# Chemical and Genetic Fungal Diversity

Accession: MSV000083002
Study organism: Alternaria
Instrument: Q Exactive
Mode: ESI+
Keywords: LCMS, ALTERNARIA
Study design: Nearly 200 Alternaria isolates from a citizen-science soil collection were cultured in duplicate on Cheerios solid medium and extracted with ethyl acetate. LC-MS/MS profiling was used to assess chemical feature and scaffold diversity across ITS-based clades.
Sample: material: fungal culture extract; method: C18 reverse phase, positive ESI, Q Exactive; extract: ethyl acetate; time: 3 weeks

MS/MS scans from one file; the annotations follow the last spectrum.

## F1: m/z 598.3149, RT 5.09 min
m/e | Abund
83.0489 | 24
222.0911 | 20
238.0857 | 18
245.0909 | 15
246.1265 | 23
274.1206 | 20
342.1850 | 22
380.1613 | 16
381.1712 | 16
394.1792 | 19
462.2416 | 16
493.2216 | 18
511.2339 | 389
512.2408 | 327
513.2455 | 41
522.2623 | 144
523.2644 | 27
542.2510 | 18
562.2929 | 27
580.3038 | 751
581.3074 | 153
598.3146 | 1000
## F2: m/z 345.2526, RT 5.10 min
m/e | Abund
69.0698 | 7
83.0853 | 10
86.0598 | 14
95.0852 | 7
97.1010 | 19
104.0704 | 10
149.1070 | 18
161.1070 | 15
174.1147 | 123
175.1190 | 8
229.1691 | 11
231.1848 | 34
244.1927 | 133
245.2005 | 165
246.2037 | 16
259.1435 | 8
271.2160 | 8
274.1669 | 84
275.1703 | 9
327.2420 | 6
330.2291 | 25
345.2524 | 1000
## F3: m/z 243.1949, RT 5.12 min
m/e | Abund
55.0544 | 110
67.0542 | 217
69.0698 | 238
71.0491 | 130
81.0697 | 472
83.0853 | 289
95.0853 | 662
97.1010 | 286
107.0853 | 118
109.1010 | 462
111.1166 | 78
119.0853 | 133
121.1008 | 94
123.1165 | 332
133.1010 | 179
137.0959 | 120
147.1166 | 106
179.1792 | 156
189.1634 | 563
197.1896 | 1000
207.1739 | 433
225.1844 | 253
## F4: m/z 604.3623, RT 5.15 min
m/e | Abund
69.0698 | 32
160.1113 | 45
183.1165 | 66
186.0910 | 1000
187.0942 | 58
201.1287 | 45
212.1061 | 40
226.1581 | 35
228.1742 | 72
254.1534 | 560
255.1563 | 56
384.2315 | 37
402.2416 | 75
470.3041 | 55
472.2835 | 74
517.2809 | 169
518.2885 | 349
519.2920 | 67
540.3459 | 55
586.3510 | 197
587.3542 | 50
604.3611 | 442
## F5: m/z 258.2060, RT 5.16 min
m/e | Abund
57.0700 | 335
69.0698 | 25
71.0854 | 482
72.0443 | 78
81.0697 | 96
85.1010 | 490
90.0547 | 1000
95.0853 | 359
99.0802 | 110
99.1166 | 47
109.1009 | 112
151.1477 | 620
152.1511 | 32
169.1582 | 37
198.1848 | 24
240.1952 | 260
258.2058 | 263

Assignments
F1 (598.3149): Precursor ion composition C37H44NO6+; no structure assigned.
Annotated peaks: 598.3146 precursor | 580.3038 C37H42NO5+ (H2O lost) | 522.2623 C34H36NO4+ (C3H8O2 lost) | 512.2408 C32H34NO5+ (C5H10O lost) | 511.2339 C32H33NO5+•
F2 (345.2526): Ion C21H33N2O2+, likely [M+H]+ of C21H32N2O2; structure open.
Annotated peaks: 345.2524 precursor | 330.2291 C20H30N2O2+• | 274.1669 C16H22N2O2+• | 271.2160 C18H27N2+ (C3H6O2 lost) | 259.1435 C15H19N2O2+ (C6H14 lost) | 245.2005 C16H25N2+ (C5H8O2 lost) | 244.1927 C16H24N2+• | 231.1848 C15H23N2+ (C6H10O2 lost) | 229.1691 C15H21N2+ (C6H12O2 lost) | 174.1147 C11H14N2+• | 161.1070 C10H13N2+ (C11H20O2 lost) | 149.1070 C9H13N2+ (C12H20O2 lost) | 104.0704 C4H10NO2+ | 97.1010 C7H13+ | 95.0852 C7H11+ | 86.0598 C4H8NO+ | 83.0853 C6H11+ | 69.0698 C5H9+
F3 (243.1949): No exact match. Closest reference: 8-hydroxy-8-(3-octyloxiran-2-yl)octanoic acid, CCCCCCCCC1OC1C(O)CCCCCCC(=O)O ([M+H-H2O]+ 297.2424), shifted by -54.0470 (-C4H6). That gives C14H27O3+. The link is tentative.
Annotated peaks: 225.1844 C14H25O2+ (H2O lost) | 207.1739 C14H23O+ (2 H2O lost) | 197.1896 C13H25O+ (CH2O2 lost) | 189.1634 C14H21+ (3 H2O lost) | 179.1792 C13H23+ (CH2O2 + H2O lost) | 147.1166 C11H15+ (C3H12O3 lost) | 123.1165 C9H15+ (C5H12O3 lost) | 121.1008 C9H13+ (C5H14O3 lost) | 119.0853 C9H11+ (C5H16O3 lost) | 109.1010 C8H13+ (C6H14O3 lost) | 107.0853 C8H11+ (C6H16O3 lost) | 97.1010 C7H13+ (C7H14O3 lost) | 95.0853 C7H11+ (C7H16O3 lost) | 83.0853 C6H11+ (C8H16O3 lost) | 81.0697 C6H9+ (C8H18O3 lost) | 71.0491 C4H7O+ (C10H20O2 lost) | 69.0698 C5H9+ (C9H18O3 lost) | 67.0542 C5H7+ (C9H20O3 lost) | 55.0544 C4H7+ (C10H20O3 lost)
F4 (604.3623): Composition C37H50NO6+; not identified further.
Annotated peaks: 604.3611 precursor | 586.3510 C37H48NO5+ (H2O lost) | 540.3459 C36H46NO3+ (CH2O2 + H2O lost) | 518.2885 C32H40NO5+ (C5H10O lost) | 517.2809 C32H39NO5+• | 472.2835 C31H38NO3+ (C6H12O3 lost) | 470.3041 C32H40NO2+ (C5H10O4 lost) | 402.2416 C27H32NO2+ | 254.1534 C17H20NO+ | 228.1742 C16H22N+ | 186.0910 C12H12NO+ | 183.1165 C14H15+ | 160.1113 C11H14N+
F5 (258.2060): Ion C14H28NO3+, likely [M+H]+ of C14H27NO3; structure open.
Annotated peaks: 258.2058 precursor | 240.1952 C14H26NO2+ (H2O lost) | 151.1477 C11H19+ (C3H9NO3 lost) | 109.1009 C8H13+ (C6H15NO3 lost) | 99.1166 C7H15+ (C7H13NO3 lost) | 99.0802 C6H11O+ (C8H17NO2 lost) | 95.0853 C7H11+ (C7H17NO3 lost) | 90.0547 C3H8NO2+ (C11H20O lost) | 85.1010 C6H13+ (C8H15NO3 lost) | 81.0697 C6H9+ (C8H19NO3 lost) | 72.0443 C3H6NO+ (C11H22O2 lost) | 71.0854 C5H11+ (C9H17NO3 lost) | 57.0700 C4H9+
